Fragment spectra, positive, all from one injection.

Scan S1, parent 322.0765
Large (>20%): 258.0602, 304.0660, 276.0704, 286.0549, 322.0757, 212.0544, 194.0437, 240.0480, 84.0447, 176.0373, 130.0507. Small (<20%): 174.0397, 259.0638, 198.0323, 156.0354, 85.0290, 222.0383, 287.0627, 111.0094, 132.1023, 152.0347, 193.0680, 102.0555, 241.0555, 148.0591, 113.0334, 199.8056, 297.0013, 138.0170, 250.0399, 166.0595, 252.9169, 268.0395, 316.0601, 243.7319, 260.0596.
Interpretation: C11H16NO10+; most likely C11H15NO10 as [M+H]+. No structure assigned. Likely class: Carboxylic acids and derivatives. Estimated probability 0.96. Elutes at 26 s.
Ranked candidates for C11H15NO10 [M+H]+: O=C(O)CCC(NC(=O)CC(O)(CC(=O)O)C(=O)O)C(=O)O (0.19) | O=C(O)CCC(NC(=O)C(O)(CC(=O)O)CC(=O)O)C(=O)O (0.06) | not listed (0.75)
Peaks: 322.0757 C11H16NO10+ (precursor) | 304.0660 C11H14NO9+ (loss of H2O) | 287.0627 C11H13NO8+• | 286.0549 C11H12NO8+ (loss of 2 H2O) | 276.0704 C10H14NO8+ (loss of CH2O2) | 258.0602 C10H12NO7+ (loss of CH2O2 + H2O) | 222.0383 C10H8NO5+ | 212.0544 C9H10NO5+ | 194.0437 C9H8NO4+ | 174.0397 C6H8NO5+ | 148.0591 C5H10NO4+ | 102.0555 C4H8NO2+ | 85.0290 C4H5O2+ | 84.0447 C4H6NO+

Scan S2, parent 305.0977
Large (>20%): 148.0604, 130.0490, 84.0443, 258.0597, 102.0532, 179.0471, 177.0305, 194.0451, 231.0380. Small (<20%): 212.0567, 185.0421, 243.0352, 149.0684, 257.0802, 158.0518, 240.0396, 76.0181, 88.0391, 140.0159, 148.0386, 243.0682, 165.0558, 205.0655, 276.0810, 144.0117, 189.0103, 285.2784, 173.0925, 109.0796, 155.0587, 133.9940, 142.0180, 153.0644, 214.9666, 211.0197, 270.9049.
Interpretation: Composition C11H17N2O8+; not identified further. Likely class: Carboxylic acids and derivatives. Estimated probability 1.00. Elutes at 32 s.
Ranked candidates for C11H16N2O8 [M+H]+: CC(=O)NC(CC(=O)NC(CCC(=O)O)C(=O)O)C(=O)O (0.34) | spaglumic acid, CC(=O)NC(CC(=O)O)C(=O)NC(CCC(=O)O)C(=O)O (0.18) | not listed (0.48)
Peaks: 258.0597 C10H12NO7+ (loss of CH5NO) | 211.0197 C4H7N2O8+ (loss of C7H10) | 153.0644 C7H9N2O2+ | 148.0604 C5H10NO4+ | 148.0386 C8H6NO2+ | 130.0490 C5H8NO3+ | 88.0391 C3H6NO2+ | 84.0443 C4H6NO+

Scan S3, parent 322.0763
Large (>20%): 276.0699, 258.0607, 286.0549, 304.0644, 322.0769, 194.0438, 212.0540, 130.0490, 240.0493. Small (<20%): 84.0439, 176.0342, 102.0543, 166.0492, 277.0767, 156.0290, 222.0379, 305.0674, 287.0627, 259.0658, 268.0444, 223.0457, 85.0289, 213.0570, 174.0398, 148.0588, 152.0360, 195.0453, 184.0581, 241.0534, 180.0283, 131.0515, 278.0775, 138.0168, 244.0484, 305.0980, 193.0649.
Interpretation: Composition C11H16NO10+; not identified further. Likely class: Carboxylic acids and derivatives. Estimated probability 1.00. Elutes at 37 s.
Peaks: 322.0769 C11H16NO10+ (precursor) | 304.0644 C11H14NO9+ (loss of H2O) | 286.0549 C11H12NO8+ (loss of 2 H2O) | 276.0699 C10H14NO8+ (loss of CH2O2) | 268.0444 C11H10NO7+ (loss of 3 H2O) | 258.0607 C10H12NO7+ (loss of CH2O2 + H2O) | 240.0493 C10H10NO6+ (loss of CH6O4) | 222.0379 C10H8NO5+ | 212.0540 C9H10NO5+ | 194.0438 C9H8NO4+ | 176.0342 C9H6NO3+ | 174.0398 C6H8NO5+ | 166.0492 C8H8NO3+ | 156.0290 C6H6NO4+ | 130.0490 C5H8NO3+ | 102.0543 C4H8NO2+ | 85.0289 C4H5O2+ | 84.0439 C4H6NO+

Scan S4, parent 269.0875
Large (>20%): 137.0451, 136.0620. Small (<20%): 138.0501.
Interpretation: Best structure, with high confidence: Inosine, O=c1nc[nH]c2c1ncn2C1OC(CO)C(O)C1O (C10H12N4O5, [M+H]+). Likely class: Purine nucleosides. Estimated probability 0.90. Elutes at 46 s.
Ranked candidates for C10H12N4O5 [M+H]+: Inosine, O=c1nc[nH]c2c1ncn2C1OC(CO)C(O)C1O (0.90) | not listed (0.10)
Peaks: 137.0451 C5H5N4O+ | 136.0620 C7H8N2O+•

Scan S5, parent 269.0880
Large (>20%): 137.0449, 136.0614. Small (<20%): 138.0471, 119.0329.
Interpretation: Best structure, with high confidence: Inosine, O=c1nc[nH]c2c1ncn2C1OC(CO)C(O)C1O (C10H12N4O5, [M+H]+). Likely class: Purine nucleosides. Estimated probability 0.91. Elutes at 60 s.
Ranked candidates for C10H12N4O5 [M+H]+: Inosine, O=c1nc[nH]c2c1ncn2C1OC(CO)C(O)C1O (0.91) | not listed (0.09)
Peaks: 137.0449 C5H5N4O+

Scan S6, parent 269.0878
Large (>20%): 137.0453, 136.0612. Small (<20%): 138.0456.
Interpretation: Best structure, with high confidence: Inosine, O=c1nc[nH]c2c1ncn2C1OC(CO)C(O)C1O (C10H12N4O5, [M+H]+). Likely class: Purine nucleosides. Estimated probability 0.91. Elutes at 61 s.
Ranked candidates for C10H12N4O5 [M+H]+: Inosine, O=c1nc[nH]c2c1ncn2C1OC(CO)C(O)C1O (0.91) | not listed (0.09)
Peaks: 137.0453 C5H5N4O+

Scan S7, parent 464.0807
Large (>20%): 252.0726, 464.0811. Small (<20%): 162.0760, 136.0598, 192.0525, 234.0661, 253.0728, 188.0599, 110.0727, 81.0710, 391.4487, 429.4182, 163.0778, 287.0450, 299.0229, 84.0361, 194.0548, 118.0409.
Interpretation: C14H18N5O11P, [M+H]+: 2-[[9-[(2S,3S,4R,5R)-3,4-dihydroxy-5-(phosphonooxymethyl)oxolan-2-yl]purin-6-yl]amino]butanedioic acid or an isomer (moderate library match). O=C(O)CC(Nc1ncnc2c1ncn2C1OC(COP(=O)(O)O)C(O)C1O)C(=O)O. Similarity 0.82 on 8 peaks. Elutes at 90 s.
Peaks: 464.0811 C14H19N5O11P+ (precursor) | 253.0728 C11H14N2O3P+ | 192.0525 C5H11N3O3P+ | 136.0598 C4H10NO4+

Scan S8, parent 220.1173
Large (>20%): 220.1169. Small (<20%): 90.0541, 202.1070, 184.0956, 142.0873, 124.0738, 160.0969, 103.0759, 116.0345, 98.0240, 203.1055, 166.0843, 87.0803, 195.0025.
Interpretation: Level 2: pantothenic acid | C9H17NO5 | [M+H]+ | CC(C)(CO)C(O)C(=O)NCCC(=O)O. Compound class: Organic oxygen compounds / Organooxygen compounds. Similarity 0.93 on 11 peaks. Elutes at 98 s.
Peaks: 220.1169 C9H18NO5+ (precursor) | 202.1070 C9H16NO4+ (loss of H2O) | 184.0956 C9H14NO3+ (loss of 2 H2O) | 160.0969 C7H14NO3+ (loss of C2H4O2) | 116.0345 C4H6NO3+ | 103.0759 C5H11O2+ | 98.0240 C4H4NO2+ | 90.0541 C3H8NO2+ | 87.0803 C5H11O+

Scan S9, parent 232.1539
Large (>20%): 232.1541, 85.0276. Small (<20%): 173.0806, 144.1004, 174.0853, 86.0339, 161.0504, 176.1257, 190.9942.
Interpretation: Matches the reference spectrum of CAR 4:0: C11H21NO4, ion [M+H]+. Belongs to acylcarnitine. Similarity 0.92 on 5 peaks. Elutes at 98 s.
Peaks: 232.1541 C11H22NO4+ (precursor) | 173.0806 C8H13O4+ (loss of C3H9N) | 144.1004 C7H14NO2+ (loss of C4H8O2) | 85.0276 C4H5O2+

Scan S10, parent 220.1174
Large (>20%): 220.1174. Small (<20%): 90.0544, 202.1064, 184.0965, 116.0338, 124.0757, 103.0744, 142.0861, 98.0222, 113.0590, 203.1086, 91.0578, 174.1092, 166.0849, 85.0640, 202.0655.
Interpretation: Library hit: pantothenic acid; C9H17NO5; [M+H]+; CC(C)(CO)C(O)C(=O)NCCC(=O)O. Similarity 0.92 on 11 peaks. Elutes at 99 s.
Peaks: 220.1174 C9H18NO5+ (precursor) | 202.1064 C9H16NO4+ (loss of H2O) | 184.0965 C9H14NO3+ (loss of 2 H2O) | 166.0849 C9H12NO2+ (loss of 3 H2O) | 142.0861 C7H12NO2+ (loss of C2H6O3) | 124.0757 C7H10NO+ (loss of C2H8O4) | 116.0338 C4H6NO3+ | 103.0744 C5H11O2+ | 90.0544 C3H8NO2+ | 85.0640 C5H9O+

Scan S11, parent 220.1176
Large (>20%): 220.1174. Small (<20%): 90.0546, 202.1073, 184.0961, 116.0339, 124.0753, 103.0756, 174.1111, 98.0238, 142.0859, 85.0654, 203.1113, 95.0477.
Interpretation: [M+H]+ of pantothenic acid (C9H17NO5); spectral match. CC(C)(CO)C(O)C(=O)NCCC(=O)O. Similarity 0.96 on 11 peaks. Elutes at 100 s.
Peaks: 220.1174 C9H18NO5+ (precursor) | 202.1073 C9H16NO4+ (loss of H2O) | 184.0961 C9H14NO3+ (loss of 2 H2O) | 174.1111 C8H16NO3+ (loss of CH2O2) | 142.0859 C7H12NO2+ (loss of C2H6O3) | 124.0753 C7H10NO+ (loss of C2H8O4) | 116.0339 C4H6NO3+ | 103.0756 C5H11O2+ | 98.0238 C4H4NO2+ | 90.0546 C3H8NO2+ | 85.0654 C5H9O+

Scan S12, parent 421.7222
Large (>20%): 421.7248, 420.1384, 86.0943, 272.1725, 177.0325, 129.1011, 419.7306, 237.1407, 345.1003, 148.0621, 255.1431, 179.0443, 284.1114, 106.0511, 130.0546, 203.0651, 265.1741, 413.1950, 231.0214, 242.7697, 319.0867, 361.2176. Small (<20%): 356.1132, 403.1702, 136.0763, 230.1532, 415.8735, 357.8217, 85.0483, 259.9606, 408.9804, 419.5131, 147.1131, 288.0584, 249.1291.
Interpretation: Unknown. Elutes at 109 s.

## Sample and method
Sample origin: Mus musculus
MS platform: Bruker impact HD (Q-TOF)
Study design: Maternal and fetal metabolites of pregnant mice at embryonic day 16.5 were profiled by LC-MS.
Time: embryonic day 16.5
Data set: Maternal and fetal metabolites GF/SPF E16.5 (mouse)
